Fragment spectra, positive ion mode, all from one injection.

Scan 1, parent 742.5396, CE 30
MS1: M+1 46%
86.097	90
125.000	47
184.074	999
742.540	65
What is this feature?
Likely formula C41H76NO8P ([M+H]+, ion C41H77NO8P+). (p = 0.98). Retention time: 4.3 min.
Annotated peaks: 742.540 C41H77NO8P+ (precursor) | 184.074 C5H15NO4P+ | 125.000 C2H6O4P+ | 86.097 C5H12N+

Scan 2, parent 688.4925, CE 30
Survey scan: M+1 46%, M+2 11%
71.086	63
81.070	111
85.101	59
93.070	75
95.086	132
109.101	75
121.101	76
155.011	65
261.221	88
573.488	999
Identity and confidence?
Composition C37H71NO8P+; not identified further. (p = 0.98). Retention time: 4.4 min.
Annotated peaks: 261.221 C18H29O+ | 155.011 C3H8O5P+ | 121.101 C9H13+ | 109.101 C8H13+ | 95.086 C7H11+ | 93.070 C7H9+ | 85.101 C6H13+ | 81.070 C6H9+ | 71.086 C5H11+

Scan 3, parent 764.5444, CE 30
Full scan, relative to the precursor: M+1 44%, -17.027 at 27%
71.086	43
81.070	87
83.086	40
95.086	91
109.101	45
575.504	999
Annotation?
PG 34:2, C40H75O10P, [M+NH4]+; phosphatidylglycerol (or its isomer BMP) by its class-specific fragments. Retention time: 4.5 min.
Annotated peaks: 575.504 C37H67O4+ (C3H12NO6P lost) | 109.101 C8H13+ | 95.086 C7H11+ | 83.086 C6H11+ | 81.070 C6H9+ | 71.086 C5H11+

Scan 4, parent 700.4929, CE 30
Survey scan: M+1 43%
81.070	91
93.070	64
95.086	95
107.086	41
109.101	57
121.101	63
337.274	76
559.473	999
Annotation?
Lipid: PE 33:3 (C38H70NO8P, [M+H]+). Sum composition; the individual chains are not resolved. Retention time: 4.5 min.
Annotated peaks: 559.473 C36H63O4+ (C2H8NO4P lost) | 337.274 C21H37O3+ | 121.101 C9H13+ | 109.101 C8H13+ | 107.086 C8H11+ | 95.086 C7H11+ | 93.070 C7H9+ | 81.070 C6H9+

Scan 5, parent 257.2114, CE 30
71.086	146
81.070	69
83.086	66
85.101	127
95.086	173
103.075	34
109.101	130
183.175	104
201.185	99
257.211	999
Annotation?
Composition C15H29O3+; not identified further. Likely class: Glycerolipids. (p = 1.00). Retention time: 4.3 min.
Annotated peaks: 257.211 C15H29O3+ (precursor) | 201.185 C12H25O2+ (C3H4O lost) | 183.175 C12H23O+ (C3H6O2 lost) | 109.101 C8H13+ (C7H16O3 lost) | 103.075 C5H11O2+ (C10H18O lost) | 95.086 C7H11+ (C8H18O3 lost) | 85.101 C6H13+ (C9H16O3 lost) | 83.086 C6H11+ (C9H18O3 lost) | 81.070 C6H9+ (C9H20O3 lost) | 71.086 C5H11+ (C10H18O3 lost)

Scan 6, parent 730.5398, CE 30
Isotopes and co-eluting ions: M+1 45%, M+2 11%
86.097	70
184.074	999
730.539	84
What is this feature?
Composition C40H77NO8P+; not identified further. Likely class: Glycerophospholipids. (p = 1.00). Retention time: 4.4 min.
Annotated peaks: 730.539 C40H77NO8P+ (precursor) | 184.074 C5H15NO4P+ | 86.097 C5H12N+

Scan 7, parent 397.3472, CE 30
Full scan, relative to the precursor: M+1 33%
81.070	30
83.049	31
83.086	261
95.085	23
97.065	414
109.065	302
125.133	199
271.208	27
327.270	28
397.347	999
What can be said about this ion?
Composition C28H45O+; not identified further. (p = 1.00). Retention time: 4.5 min.
Annotated peaks: 397.347 C28H45O+ (precursor) | 125.133 C9H17+ | 109.065 C7H9O+ | 97.065 C6H9O+ | 95.085 C7H11+ | 83.086 C6H11+ | 83.049 C5H7O+ | 81.070 C6H9+

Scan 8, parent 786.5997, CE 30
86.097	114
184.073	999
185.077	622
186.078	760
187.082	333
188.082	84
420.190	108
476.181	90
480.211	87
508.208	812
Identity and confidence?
Level 3: PC 36:2 | C44H84NO8P | [M+H]+. Retention time: 4.3 min.
Annotated peaks: 184.073 C5H15NO4P+ | 86.097 C5H12N+

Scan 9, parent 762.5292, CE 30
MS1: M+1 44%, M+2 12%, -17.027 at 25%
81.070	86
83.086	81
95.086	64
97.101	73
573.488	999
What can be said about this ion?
Fragments are those of a phosphatidylglycerol (or its isomer BMP). Mass fits PG 34:3, C40H73O10P, as [M+NH4]+. Retention time: 4.3 min.
Annotated peaks: 573.488 C37H65O4+ (C3H12NO6P lost) | 97.101 C7H13+ | 95.086 C7H11+ | 83.086 C6H11+ | 81.070 C6H9+

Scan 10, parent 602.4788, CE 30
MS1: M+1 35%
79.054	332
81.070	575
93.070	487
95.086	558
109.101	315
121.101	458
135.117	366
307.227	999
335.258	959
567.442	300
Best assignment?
Fragments are those of a diacylglycerol. Mass fits DG 16:3_18:3, C37H60O5, as [M+NH4]+. Chain lengths come from the fragments; sn-positions and double-bond positions are open. Retention time: 4.5 min.
Annotated peaks: 567.442 C37H59O4+ (H2O + NH3 lost) | 335.258 C21H35O3+ | 307.227 C19H31O3+ | 135.117 C10H15+ | 121.101 C9H13+ | 109.101 C8H13+ | 95.086 C7H11+ | 93.070 C7H9+ | 81.070 C6H9+ | 79.054 C6H7+

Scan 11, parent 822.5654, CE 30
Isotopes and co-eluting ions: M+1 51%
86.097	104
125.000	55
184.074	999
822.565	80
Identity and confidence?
Likely formula C46H80NO9P ([M+H]+, ion C46H81NO9P+). (p = 0.90). Retention time: 4.4 min.
Annotated peaks: 822.565 C46H81NO9P+ (precursor) | 184.074 C5H15NO4P+ | 125.000 C2H6O4P+ | 86.097 C5H12N+

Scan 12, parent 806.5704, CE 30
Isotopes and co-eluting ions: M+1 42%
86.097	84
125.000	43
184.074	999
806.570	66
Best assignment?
[M+H]+ of PC 38:6, C46H80NO8P. (p = 0.97). Retention time: 4.3 min.
Annotated peaks: 806.570 C46H81NO8P+ (precursor) | 184.074 C5H15NO4P+ | 125.000 C2H6O4P+ | 86.097 C5H12N+

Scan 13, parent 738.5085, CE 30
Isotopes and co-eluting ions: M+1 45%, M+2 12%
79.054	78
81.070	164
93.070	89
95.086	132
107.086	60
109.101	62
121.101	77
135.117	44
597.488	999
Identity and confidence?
PE 36:5, C41H72NO8P, [M+H]+; phosphatidylethanolamine by its class-specific fragments. Only the total of carbons and double bonds is known. Retention time: 4.4 min.
Annotated peaks: 597.488 C39H65O4+ (C2H8NO4P lost) | 135.117 C10H15+ | 121.101 C9H13+ | 109.101 C8H13+ | 107.086 C8H11+ | 95.086 C7H11+ | 93.070 C7H9+ | 81.070 C6H9+ | 79.054 C6H7+

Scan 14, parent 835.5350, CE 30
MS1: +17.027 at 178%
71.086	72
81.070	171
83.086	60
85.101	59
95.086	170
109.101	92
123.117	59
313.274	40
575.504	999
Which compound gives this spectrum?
Likely formula C43H79O13P ([M+H]+, ion C43H80O13P+). Likely class: Glycerophospholipids. (p = 0.98). Retention time: 4.3 min.
Annotated peaks: 575.504 C37H67O4+ | 313.274 C19H37O3+ | 123.117 C9H15+ | 109.101 C8H13+ | 95.086 C7H11+ | 85.101 C6H13+ | 83.086 C6H11+ | 81.070 C6H9+ | 71.086 C5H11+

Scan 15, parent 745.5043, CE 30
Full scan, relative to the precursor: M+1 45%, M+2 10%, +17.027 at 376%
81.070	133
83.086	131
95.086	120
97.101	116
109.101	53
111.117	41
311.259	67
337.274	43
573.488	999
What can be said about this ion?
Ion formula probably C40H74O10P+. Retention time: 4.3 min.
Annotated peaks: 573.488 C37H65O4+ (C3H9O6P lost) | 337.274 C21H37O3+ | 311.259 C19H35O3+ | 111.117 C8H15+ | 109.101 C8H13+ | 97.101 C7H13+ | 95.086 C7H11+ | 83.086 C6H11+ | 81.070 C6H9+

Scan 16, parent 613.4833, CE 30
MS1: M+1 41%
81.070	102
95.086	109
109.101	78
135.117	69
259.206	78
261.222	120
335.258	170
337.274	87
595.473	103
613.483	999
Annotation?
Composition C39H65O5+; not identified further. Likely class: Glycerolipids. (p = 1.00). Retention time: 4.3 min.
Annotated peaks: 613.483 C39H65O5+ (precursor) | 595.473 C39H63O4+ (H2O lost) | 337.274 C21H37O3+ | 335.258 C21H35O3+ | 261.222 C18H29O+ | 259.206 C18H27O+ | 135.117 C10H15+ | 109.101 C8H13+ | 95.086 C7H11+ | 81.070 C6H9+

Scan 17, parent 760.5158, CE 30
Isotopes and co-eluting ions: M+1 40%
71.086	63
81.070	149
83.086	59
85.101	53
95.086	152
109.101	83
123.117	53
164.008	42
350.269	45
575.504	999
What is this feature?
PS 34:2, C40H74NO10P, [M+H]+; phosphatidylserine by its class-specific fragments. Retention time: 4.4 min.
Annotated peaks: 575.504 C37H67O4+ (C3H8NO6P lost) | 350.269 C21H36NO3+ | 123.117 C9H15+ | 109.101 C8H13+ | 95.086 C7H11+ | 85.101 C6H13+ | 83.086 C6H11+ | 81.070 C6H9+ | 71.086 C5H11+

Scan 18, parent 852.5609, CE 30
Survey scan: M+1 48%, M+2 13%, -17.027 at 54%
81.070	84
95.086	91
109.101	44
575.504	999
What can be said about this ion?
PI 34:2, C43H79O13P, [M+NH4]+; phosphatidylinositol by its class-specific fragments. Retention time: 4.4 min.
Annotated peaks: 575.504 C37H67O4+ | 109.101 C8H13+ | 95.086 C7H11+ | 81.070 C6H9+

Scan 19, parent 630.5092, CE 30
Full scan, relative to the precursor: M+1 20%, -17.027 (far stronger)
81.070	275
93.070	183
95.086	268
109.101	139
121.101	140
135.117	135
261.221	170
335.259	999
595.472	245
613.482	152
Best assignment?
Level 3: DG 18:3_18:3 | C39H64O5 | [M+NH4]+. Retention time: 4.3 min.
Annotated peaks: 613.482 C39H65O5+ (NH3 lost) | 595.472 C39H63O4+ (H2O + NH3 lost) | 335.259 C21H35O3+ | 261.221 C18H29O+ | 135.117 C10H15+ | 121.101 C9H13+ | 109.101 C8H13+ | 95.086 C7H11+ | 93.070 C7H9+ | 81.070 C6H9+

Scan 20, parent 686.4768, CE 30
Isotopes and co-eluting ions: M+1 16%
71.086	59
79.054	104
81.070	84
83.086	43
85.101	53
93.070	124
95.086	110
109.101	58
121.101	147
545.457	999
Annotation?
phosphatidylethanolamine; PE 32:3; C37H68NO8P; [M+H]+. Retention time: 4.3 min.
Annotated peaks: 545.457 C35H61O4+ (C2H8NO4P lost) | 121.101 C9H13+ | 109.101 C8H13+ | 95.086 C7H11+ | 93.070 C7H9+ | 85.101 C6H13+ | 83.086 C6H11+ | 81.070 C6H9+ | 79.054 C6H7+ | 71.086 C5H11+

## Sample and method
Species: Arabidopsis thaliana
MS platform: Thermo Q Exactive HF hybrid Orbitrap
Material: plant tissue
Method: lipidomics, CSH C18, positive mode
Title: Arabidopsis Nit1 knockout metabolomics
Accession: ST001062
